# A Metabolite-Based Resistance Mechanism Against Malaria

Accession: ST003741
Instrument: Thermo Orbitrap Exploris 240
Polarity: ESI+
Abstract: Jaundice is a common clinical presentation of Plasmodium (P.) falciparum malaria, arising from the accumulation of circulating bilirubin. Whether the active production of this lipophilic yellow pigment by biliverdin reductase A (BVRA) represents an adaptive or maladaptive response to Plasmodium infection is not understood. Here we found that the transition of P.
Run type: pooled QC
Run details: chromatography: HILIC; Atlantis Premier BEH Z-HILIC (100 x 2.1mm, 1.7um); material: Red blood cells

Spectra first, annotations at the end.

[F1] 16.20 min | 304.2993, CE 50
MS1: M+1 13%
1. 91.0542/100 C7H7+
2. 304.3001/69 C21H38N+ (precursor)
3. 58.0651/39 C3H8N+
4. 212.2381/25 C14H30N+ (C7H8 lost)
5. 93.8804/5
[F2] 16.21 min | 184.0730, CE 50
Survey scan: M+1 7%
1. 184.0731/100 C5H15NO4P+ (precursor)
2. 86.0966/100 C5H12N+ (H3PO4 lost)
3. 125.0001/81 C2H6O4P+ (C3H9N lost)
4. 72.0808/35 C4H10N+
5. 71.9961/28
[F3] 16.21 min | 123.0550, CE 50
1. 123.0552/100 C6H7N2O+ (precursor)
2. 80.0493/20 C5H6N+ (HNCO lost)
3. 76.0941/7
4. 96.0443/3 C5H6NO+ (HCN lost)
5. 78.0336/2 C5H4N+ (CH3NO lost)
[F4] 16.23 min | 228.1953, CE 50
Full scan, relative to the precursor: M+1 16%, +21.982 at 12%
1. 95.0856/100 C7H11+
2. 55.0543/80 C4H7+
3. 67.0544/74 C5H7+
4. 81.0700/46 C6H9+
5. 52.9925/42
[F5] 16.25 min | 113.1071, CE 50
1. 113.1072/100 C6H13N2+ (precursor)
2. 70.0650/27 C4H8N+ (C2H5N lost)
3. 96.0806/23 C6H10N+ (NH3 lost)
4. 94.0658/6
5. 74.0884/5
6. 60.0224/5
7. 100.0157/4
[F6] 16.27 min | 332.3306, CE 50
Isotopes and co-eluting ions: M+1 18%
1. 91.0541/100 C7H7+
2. 332.3308/75 C23H42N+ (precursor)
3. 58.0650/41 C3H8N+
4. 240.2688/27 C16H34N+ (C7H8 lost)
5. 190.1825/3
[F7] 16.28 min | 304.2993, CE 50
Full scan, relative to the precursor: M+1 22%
1. 91.0542/100 C7H7+
2. 304.2996/46 C21H38N+ (precursor)
3. 58.0650/34 C3H8N+
4. 212.2367/23 C14H30N+ (C7H8 lost)
[F8] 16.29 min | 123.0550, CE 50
1. 123.0552/100 C6H7N2O+ (precursor)
2. 80.0494/20 C5H6N+ (HNCO lost)
3. 76.0941/5
4. 96.0439/4 C5H6NO+ (HCN lost)
5. 106.8929/3
[F9] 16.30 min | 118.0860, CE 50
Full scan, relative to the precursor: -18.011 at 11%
1. 118.0861/100 C5H12NO2+ (precursor)
2. 72.0807/71 C4H10N+ (CH2O2 lost)
3. 59.0728/12
4. 44.0455/7
5. 53.9134/6
6. 71.0507/6
[F10] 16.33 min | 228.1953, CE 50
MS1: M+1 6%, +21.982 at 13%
1. 95.0856/100 C7H11+
2. 67.0542/67 C5H7+
3. 81.0697/54 C6H9+
4. 55.0542/41 C4H7+
5. 83.0855/31 C6H11+
6. 109.1009/29 C8H13+
[F11] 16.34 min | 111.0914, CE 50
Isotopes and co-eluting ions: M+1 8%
1. 111.0914/100 C6H11N2+ (precursor)
2. 70.0651/18 C4H8N+ (C2H3N lost)
3. 44.0132/2
4. 43.0480/2
[F12] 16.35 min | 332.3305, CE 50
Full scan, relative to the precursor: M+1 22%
1. 91.0541/100 C7H7+
2. 332.3307/57 C23H42N+ (precursor)
3. 58.0651/46 C3H8N+
4. 240.2685/21 C16H34N+ (C7H8 lost)
5. 111.0864/3
6. 182.9939/3
7. 137.1267/3
8. 325.2617/3
9. 50.0226/2
[F13] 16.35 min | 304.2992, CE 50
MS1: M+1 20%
1. 91.0541/100 C7H7+
2. 304.2991/48 C21H38N+ (precursor)
3. 58.0650/34 C3H8N+
4. 212.2376/28 C14H30N+ (C7H8 lost)
[F14] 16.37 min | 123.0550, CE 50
1. 123.0551/100 C6H7N2O+ (precursor)
2. 80.0493/21 C5H6N+ (HNCO lost)
3. 76.0942/8
4. 96.0441/5 C5H6NO+ (HCN lost)
5. 78.0338/3 C5H4N+ (CH3NO lost)
6. 57.9077/3
[F15] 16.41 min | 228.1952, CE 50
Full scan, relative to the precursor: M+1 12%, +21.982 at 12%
1. 95.0858/100 C7H11+
2. 81.0699/73 C6H9+
3. 67.0542/63 C5H7+
4. 55.0542/60 C4H7+
5. 83.0854/46 C6H11+
6. 150.9702/34
[F16] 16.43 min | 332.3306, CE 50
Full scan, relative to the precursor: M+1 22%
1. 91.0541/100 C7H7+
2. 332.3308/81 C23H42N+ (precursor)
3. 58.0651/38 C3H8N+
4. 240.2681/22 C16H34N+ (C7H8 lost)
[F17] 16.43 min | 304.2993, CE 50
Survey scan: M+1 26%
1. 91.0541/100 C7H7+
2. 304.2991/62 C21H38N+ (precursor)
3. 58.0651/34 C3H8N+
4. 212.2374/27 C14H30N+ (C7H8 lost)
[F18] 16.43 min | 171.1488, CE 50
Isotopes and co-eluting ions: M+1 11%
1. 72.0445/100 C3H6NO+ (C6H13N lost)
2. 46.0651/83 C2H8N+
3. 89.0711/76 C3H9N2O+ (C6H10 lost)
4. 171.1494/55 C9H19N2O+ (precursor)
5. 55.0541/53 C4H7+
6. 83.0852/30 C6H11+ (piece *C1CCCCC1)
7. 100.1298/30
[F19] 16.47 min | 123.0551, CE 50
1. 123.0552/100 C6H7N2O+ (precursor)
2. 80.0495/24 C5H6N+ (HNCO lost)
3. 76.0942/7
4. 78.0336/4 C5H4N+ (CH3NO lost)
5. 42.9305/3
[F20] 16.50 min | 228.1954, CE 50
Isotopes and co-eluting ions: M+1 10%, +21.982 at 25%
1. 95.0855/100 C7H11+
2. 67.0542/85 C5H7+
3. 55.0541/51 C4H7+
4. 81.0698/51 C6H9+
5. 83.0856/36 C6H11+
6. 219.7709/36
7. 146.0931/33
8. 56.8914/32
9. 58.8970/32
10. 75.0307/32
[F21] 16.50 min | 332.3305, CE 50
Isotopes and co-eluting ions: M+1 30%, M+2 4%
1. 91.0541/100 C7H7+
2. 332.3310/73 C23H42N+ (precursor)
3. 58.0651/32 C3H8N+
4. 240.2678/25 C16H34N+ (C7H8 lost)
5. 238.7664/3
6. 199.1161/3
7. 117.1293/3
8. 106.9108/3
9. 104.9244/3
10. 68.0893/2
[F22] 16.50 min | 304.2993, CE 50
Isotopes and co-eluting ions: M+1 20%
1. 91.0542/100 C7H7+
2. 304.2992/57 C21H38N+ (precursor)
3. 58.0651/46 C3H8N+
4. 212.2369/26 C14H30N+ (C7H8 lost)
[F23] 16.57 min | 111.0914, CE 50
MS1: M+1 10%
1. 111.0916/100 C6H11N2+ (precursor)
2. 70.0651/20 C4H8N+ (C2H3N lost)
3. 56.9094/2
4. 83.0596/2 C4H7N2+ (C2H4 lost)
[F24] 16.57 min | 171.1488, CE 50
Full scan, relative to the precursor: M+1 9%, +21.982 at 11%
1. 72.0446/100 C3H6NO+ (C6H13N lost)
2. 46.0651/70 C2H8N+
3. 89.0715/40 C3H9N2O+ (C6H10 lost)
4. 171.1494/38 C9H19N2O+ (precursor)
5. 55.0543/25 C4H7+
[F25] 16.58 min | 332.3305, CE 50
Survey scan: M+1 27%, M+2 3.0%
1. 91.0541/100 C7H7+
2. 332.3308/83 C23H42N+ (precursor)
3. 58.0651/41 C3H8N+
4. 240.2680/24 C16H34N+ (C7H8 lost)
5. 96.1328/3
6. 113.8804/3
7. 273.7404/3
8. 145.0960/3
9. 273.1540/3

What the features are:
F1 (304.2993): [M]+ of C21H38N: Benzododecinium, CCCCCCCCCCCC[N+](C)(C)Cc1ccccc1, or an isomer much like it. Likely class: Benzene and substituted derivatives.
Possible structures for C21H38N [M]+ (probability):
  Benzododecinium, CCCCCCCCCCCC[N+](C)(C)Cc1ccccc1 (97%)
  something else (3%)
F2 (184.0730): The ion is C5H15NO4P+. Likely class: Organic phosphoric acids and derivatives.
F3 (123.0550): Likely formula C6H6N2O ([M+H]+, ion C6H7N2O+).
Possible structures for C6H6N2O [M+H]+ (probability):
  Nicotinamide, NC(=O)c1cccnc1 (48%)
  Isonicotinamide, NC(=O)c1ccncc1 (13%)
  something else (39%)
F4 (228.1953): The ion is C13H26NO2+.
F5 (113.1071): Likely formula C6H12N2 ([M+H]+, ion C6H13N2+).
F6 (332.3306): [M]+ of C23H42N: Benzyl-dimethyl-tetradecylammonium, CCCCCCCCCCCCCC[N+](C)(C)Cc1ccccc1, or an isomer much like it. Likely class: Benzene and substituted derivatives.
Possible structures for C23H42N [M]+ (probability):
  Benzyl-dimethyl-tetradecylammonium, CCCCCCCCCCCCCC[N+](C)(C)Cc1ccccc1 (96%)
  something else (4%)
F7 (304.2993): [M]+ of C21H38N: Benzododecinium, CCCCCCCCCCCC[N+](C)(C)Cc1ccccc1, or an isomer much like it. Likely class: Benzene and substituted derivatives.
Possible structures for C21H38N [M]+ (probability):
  Benzododecinium, CCCCCCCCCCCC[N+](C)(C)Cc1ccccc1 (97%)
  something else (3%)
F8 (123.0550): Likely formula C6H6N2O ([M+H]+, ion C6H7N2O+).
Possible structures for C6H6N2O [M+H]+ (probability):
  Nicotinamide, NC(=O)c1cccnc1 (30%)
  Isonicotinamide, NC(=O)c1ccncc1 (30%)
  something else (40%)
F9 (118.0860): The ion is C5H12NO2+. Likely class: Carboxylic acids and derivatives.
F10 (228.1953): The ion is C13H26NO2+.
F11 (111.0914): The ion is C6H11N2+.
F12 (332.3305): The ion is C23H42N+. Likely class: Benzene and substituted derivatives.
F13 (304.2992): [M]+ of C21H38N: Benzododecinium, CCCCCCCCCCCC[N+](C)(C)Cc1ccccc1, or an isomer much like it. Likely class: Benzene and substituted derivatives.
Possible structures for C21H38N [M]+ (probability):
  Benzododecinium, CCCCCCCCCCCC[N+](C)(C)Cc1ccccc1 (97%)
  something else (3%)
F14 (123.0550): Likely formula C6H6N2O ([M+H]+, ion C6H7N2O+).
Possible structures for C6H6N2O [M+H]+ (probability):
  Nicotinamide, NC(=O)c1cccnc1 (49%)
  Isonicotinamide, NC(=O)c1ccncc1 (14%)
  something else (37%)
F15 (228.1952): The ion is C13H26NO2+.
F16 (332.3306): [M]+ of C23H42N: Benzyl-dimethyl-tetradecylammonium, CCCCCCCCCCCCCC[N+](C)(C)Cc1ccccc1, or an isomer much like it. Likely class: Benzene and substituted derivatives.
Possible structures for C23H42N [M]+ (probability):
  Benzyl-dimethyl-tetradecylammonium, CCCCCCCCCCCCCC[N+](C)(C)Cc1ccccc1 (97%)
  something else (3%)
F17 (304.2993): [M]+ of C21H38N: Benzododecinium, CCCCCCCCCCCC[N+](C)(C)Cc1ccccc1, or an isomer much like it. Likely class: Benzene and substituted derivatives.
Possible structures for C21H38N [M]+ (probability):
  Benzododecinium, CCCCCCCCCCCC[N+](C)(C)Cc1ccccc1 (97%)
  something else (3%)
F18 (171.1488): C9H18N2O, seen as [M+H]+; assigned to 3-Cyclohexyl-1,1-dimethylurea, CN(C)C(=O)NC1CCCCC1. Likely class: Organic carbonic acids and derivatives.
Possible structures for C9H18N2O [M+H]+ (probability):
  3-Cyclohexyl-1,1-dimethylurea, CN(C)C(=O)NC1CCCCC1 (92%)
  something else (8%)
F19 (123.0551): Likely formula C6H6N2O ([M+H]+, ion C6H7N2O+).
Possible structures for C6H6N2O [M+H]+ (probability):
  Nicotinamide, NC(=O)c1cccnc1 (37%)
  Isonicotinamide, NC(=O)c1ccncc1 (7%)
  something else (56%)
F20 (228.1954): The ion is C13H26NO2+.
F21 (332.3305): The ion is C23H42N+. Likely class: Benzene and substituted derivatives.
F22 (304.2993): [M]+ of C21H38N: Benzododecinium, CCCCCCCCCCCC[N+](C)(C)Cc1ccccc1, or an isomer much like it. Likely class: Benzene and substituted derivatives.
Possible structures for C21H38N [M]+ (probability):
  Benzododecinium, CCCCCCCCCCCC[N+](C)(C)Cc1ccccc1 (97%)
  something else (3%)
F23 (111.0914): The ion is C6H11N2+.
F24 (171.1488): C9H18N2O, seen as [M+H]+; assigned to 3-Cyclohexyl-1,1-dimethylurea, CN(C)C(=O)NC1CCCCC1. Likely class: Organic carbonic acids and derivatives.
Possible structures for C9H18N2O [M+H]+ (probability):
  3-Cyclohexyl-1,1-dimethylurea, CN(C)C(=O)NC1CCCCC1 (92%)
  something else (8%)
F25 (332.3305): [M]+ of C23H42N: Benzyl-dimethyl-tetradecylammonium, CCCCCCCCCCCCCC[N+](C)(C)Cc1ccccc1, or an isomer much like it. Likely class: Benzene and substituted derivatives.
Possible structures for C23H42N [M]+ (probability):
  Benzyl-dimethyl-tetradecylammonium, CCCCCCCCCCCCCC[N+](C)(C)Cc1ccccc1 (95%)
  something else (5%)
